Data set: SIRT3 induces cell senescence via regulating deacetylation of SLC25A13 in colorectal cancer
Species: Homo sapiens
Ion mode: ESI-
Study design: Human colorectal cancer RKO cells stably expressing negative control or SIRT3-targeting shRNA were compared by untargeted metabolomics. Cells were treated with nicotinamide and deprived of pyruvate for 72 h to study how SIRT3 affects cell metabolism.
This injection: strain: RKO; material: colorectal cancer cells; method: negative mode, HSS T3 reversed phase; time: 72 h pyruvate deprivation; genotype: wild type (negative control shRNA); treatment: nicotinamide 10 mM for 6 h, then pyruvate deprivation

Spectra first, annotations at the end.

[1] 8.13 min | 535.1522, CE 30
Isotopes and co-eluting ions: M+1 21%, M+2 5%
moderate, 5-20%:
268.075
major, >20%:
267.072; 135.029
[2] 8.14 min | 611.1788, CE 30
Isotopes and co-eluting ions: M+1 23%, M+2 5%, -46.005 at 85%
moderate, 5-20%:
253.045; 254.077; 328.043; 160.005; 304.060; 271.056; 210.087 [C9H12N3O3-]; 307.078; 179.044 [C8H7N2O3-]; 283.086; 225.051; 338.047 [C10H8N7O7-]
major, >20%:
282.083; 306.075; 150.040; 272.087 [C10H14N3O6-]; 143.044 [C5H7N2O3-]; 128.033 [C5H6NO3-]
[3] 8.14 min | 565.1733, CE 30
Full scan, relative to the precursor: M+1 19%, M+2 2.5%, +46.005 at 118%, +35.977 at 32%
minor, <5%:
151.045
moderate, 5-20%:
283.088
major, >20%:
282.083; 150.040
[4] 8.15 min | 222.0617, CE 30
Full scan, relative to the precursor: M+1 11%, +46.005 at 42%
minor, <5%:
204.051
moderate, 5-20%:
149.032 [C5H3N5O-•]; 150.040 [C5H4N5O- (C3H4O2 lost)]; 133.014; 106.027; 179.076
major, >20%:
178.072 [C7H8N5O- (CO2 lost)]; 222.062 [precursor]; 135.066 [C6H7N4- (C2HNO3 lost)]
[5] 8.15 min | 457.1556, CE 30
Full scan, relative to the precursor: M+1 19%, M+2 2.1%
minor, <5%:
127.049; 181.060; 129.037; 102.054; 439.146
moderate, 5-20%:
146.044 [C5H8NO4-]; 328.114; 199.071 [C8H11N2O4-]; 257.077 [C10H13N2O6-]; 239.066 [C10H11N2O5-]; 213.087 [C9H13N2O4-]
major, >20%:
128.033; 457.156 [precursor]
[6] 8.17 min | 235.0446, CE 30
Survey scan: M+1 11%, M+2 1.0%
minor, <5%:
176.056; 109.027; 146.936
moderate, 5-20%:
173.044 [C7H9O5- (CH2O3 lost)]; 111.007; 199.023 [C8H7O6- (2 H2O lost)]; 129.054 [C6H9O3- (C2H2O5 lost)]; 129.017 [C5H5O4- (C3H6O4 lost)]; 103.918; 218.037; 204.051; 156.036; 85.028; 145.049 [C6H9O4- (C2H2O4 lost)]
major, >20%:
217.034 [C8H9O7- (H2O lost)]; 155.033 [C7H7O4- (CH4O4 lost)]; 111.043; 87.007
[7] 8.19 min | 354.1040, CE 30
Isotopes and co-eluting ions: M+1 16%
minor, <5%:
96.968; 78.957; 282.083; 150.040; 135.066; 311.117
moderate, 5-20%:
204.051 [C8H6N5O2- (C5H10O5 lost)]; 310.114; 222.062 [C8H8N5O3- (C5H8O4 lost)]; 179.076
major, >20%:
178.072 [C7H8N5O- (C6H8O6 lost)]; 354.104 [precursor]
[8] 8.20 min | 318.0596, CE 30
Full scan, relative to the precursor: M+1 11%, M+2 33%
minor, <5%:
145.097; 128.033; 74.023; 282.051
moderate, 5-20%:
61.987; 78.957; 283.086; 96.968
major, >20%:
282.083 [C10H12N5O5- (HCl lost)]; 150.040
[9] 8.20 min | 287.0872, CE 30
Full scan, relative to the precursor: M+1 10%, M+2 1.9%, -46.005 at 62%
minor, <5%:
151.049; 125.034; 78.957
moderate, 5-20%:
242.085
major, >20%:
241.082 [C10H13N2O5- (CH2O2 lost)]
[10] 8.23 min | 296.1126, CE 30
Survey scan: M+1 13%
minor, <5%:
207.085; 236.091; 72.007; 156.080
moderate, 5-20%:
144.080 [C10H10N- (C4H8O6 lost)]; 101.022; 147.043 [C9H7O2- (C5H11NO4 lost)]; 165.073; 149.059 [C9H9O2- (C5H9NO4 lost)]; 150.040 [C4H8NO5- (C10H10O lost)]; 174.091 [C11H12NO- (C3H6O5 lost)]
major, >20%:
164.070 [C9H10NO2- (C5H8O4 lost)]; 206.081 [C11H12NO3- (C3H6O3 lost)]
[11] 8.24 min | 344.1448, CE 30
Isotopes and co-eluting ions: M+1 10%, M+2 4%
moderate, 5-20%:
128.033 [C5H6NO3-]; 301.121; 344.142 [precursor]; 171.076 [C7H11N2O3- (C7H11NO4 lost)]; 270.108 [C11H16N3O5- (C3H6O2 lost)]; 78.957; 155.044 [C6H7N2O3- (C8H15NO4 lost)]; 228.171 [C11H22N3O2- (C3O5 lost)]; 88.039; 146.044 [C5H8NO4- (C9H14N2O3 lost)]; 116.070
major, >20%:
300.119 [C12H18N3O6- (C2H4O lost)]; 126.018; 114.054; 184.107 [C8H14N3O2- (C6H8O5 lost)]; 185.055 [C7H9N2O4- (C7H13NO3 lost)]; 61.987; 226.118 [C10H16N3O3- (C4H6O4 lost)]
[12] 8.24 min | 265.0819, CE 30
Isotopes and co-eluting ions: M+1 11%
minor, <5%:
137.042; 149.045 [C5H9O5- (C7H4N2 lost)]; 175.086 [C10H11N2O- (C2H2O4 lost)]; 178.105; 68.994
moderate, 5-20%:
92.049; 247.071 [C12H11N2O4- (H2O lost)]; 150.040 [C4H8NO5- (C8H5N lost)]; 128.033 [C5H6NO3- (C7H7NO2 lost)]; 203.081 [C11H11N2O2- (CH2O3 lost)]; 222.095; 134.045 [C4H8NO4- (C8H5NO lost)]; 164.070 [C9H10NO2- (C3H3NO3 lost)]
major, >20%:
265.082 [precursor]; 136.039 [C7H6NO2- (C5H7NO3 lost)]; 221.092 [C11H13N2O3- (CO2 lost)]; 177.102 [C10H13N2O- (C2O4 lost)]; 135.054 [C7H7N2O- (piece *NC(=O)c1ccc(N)cc1)]

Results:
1 (535.1522): Composition C20H23N8O10-; not identified further. Class: Purine nucleosides.
2 (611.1788): Composition C21H27N10O12-; not identified further. Another ion of the same compound would help confirm this.
3 (565.1733): Composition C20H25N10O10-; not identified further.
4 (222.0617): Ion C8H8N5O3-, likely [M-H]- of C8H9N5O3; structure open. Class: Carboxylic acids and derivatives.
Possible structures for C8H9N5O3 [M-H]- (probability): 2-[(6-oxo-1,7-dihydropurin-2-yl)amino]propanoic acid, CC(Nc1nc2nc[nH]c2c(=O)[nH]1)C(=O)O: 40%; CC(Nc1nc(O)nc2[nH]cnc12)C(=O)O (in silico): 3%; none of these: 57%
5 (457.1556): Ion C18H25N4O10-, likely [M-H]- of C18H26N4O10; structure open. Class: Polypeptides.
Possible structures for C18H26N4O10 [M-H]- (probability): CC(NC(=O)C1CCC(=O)N1)C(=O)NC(CCC(=O)O)C(=O)NC(CCC(=O)O)C(=O)O (in silico): 20%; none of these: 80%
6 (235.0446): Ion C8H11O8-, likely [M-H]- of C8H12O8; structure open.
Possible structures for C8H12O8 [M-H]- (probability): CC(O)(CC(O)(CC(=O)O)C(=O)O)C(=O)O (in silico): 17%; none of these: 83%
7 (354.1040): Ion C13H16N5O7-, likely [M-H]- of C13H17N5O7; structure open. Class: Purine nucleosides.
Possible structures for C13H17N5O7 [M-H]- (probability): CC(Nc1nc(O)c2ncn(C3OC(CO)C(O)C3O)c2n1)C(=O)O: 17%; CC(C(=O)O)C12N=CN(C3OC(CO)C(O)C3O)C1=NC(=N)NC2=O: 3%; none of these: 80%
8 (318.0596): Composition C10H13ClN5O5-; not identified further. Another ion of the same compound would help confirm this.
9 (287.0872): Composition C11H15N2O7-; not identified further.
10 (296.1126): Ion C14H18NO6-, likely [M-H]- of C14H19NO6; structure open. Class: Carboxylic acids and derivatives.
Possible structures for C14H19NO6 [M-H]- (probability): O=C(O)C(Cc1ccccc1)NC1OC(CO)C(O)C1O: 25%; O=C(O)C(Cc1ccccc1)NCC(=O)C(O)C(O)CO: 15%; O=C(O)C(Cc1ccccc1)NCC1(O)OCC(O)C1O: 9%; O=C(O)C(Cc1ccccc1)NC1OCC(O)C(O)C1O (in silico): 4%; none of these: 47%
11 (344.1448): Composition C14H22N3O7-; not identified further.
12 (265.0819): Aminobenzoyl-glutamate, Nc1ccc(C(=O)NC(CCC(=O)O)C(=O)O)cc1; C12H14N2O5, [M-H]-. No standard was run. Class: Carboxylic acids and derivatives.
Possible structures for C12H14N2O5 [M-H]- (probability): Aminobenzoyl-glutamate, Nc1ccc(C(=O)NC(CCC(=O)O)C(=O)O)cc1: 93%; none of these: 7%
